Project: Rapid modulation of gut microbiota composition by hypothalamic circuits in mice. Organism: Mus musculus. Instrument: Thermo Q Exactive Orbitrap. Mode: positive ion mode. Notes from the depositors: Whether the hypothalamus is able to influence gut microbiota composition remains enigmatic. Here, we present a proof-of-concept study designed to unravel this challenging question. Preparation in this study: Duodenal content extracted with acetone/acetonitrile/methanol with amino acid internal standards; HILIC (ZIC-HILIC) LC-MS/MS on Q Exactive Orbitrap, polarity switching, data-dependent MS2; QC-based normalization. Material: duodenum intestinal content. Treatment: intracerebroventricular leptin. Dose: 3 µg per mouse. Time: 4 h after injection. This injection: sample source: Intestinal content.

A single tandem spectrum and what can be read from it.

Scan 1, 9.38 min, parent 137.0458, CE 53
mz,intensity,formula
55.029,5,C2H3N2+
80.037,3,C4H4N2+•
82.040,5,C3H4N3+
84.894,3,
92.025,4,C4H2N3+
94.040,5,C4H4N3+
94.065,10,
96.045,6,
110.035,15,C4H4N3O+
110.060,7,
112.968,3,
119.035,15,C5H3N4+
137.046,100,C5H5N4O+ (precursor)
Interpretation: Ion C5H5N4O+, likely [M+H]+ of C5H4N4O; structure open.
Structure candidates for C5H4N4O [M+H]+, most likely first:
  Hypoxanthine, Oc1ncnc2nc[nH]c12, p=0.36
  Allopurinol, Oc1ncnc2n[nH]cc12, p=0.13
  2-Hydroxypurine, O=c1ncc2[nH]cnc2[nH]1, p=0.08
  something else, p=0.43
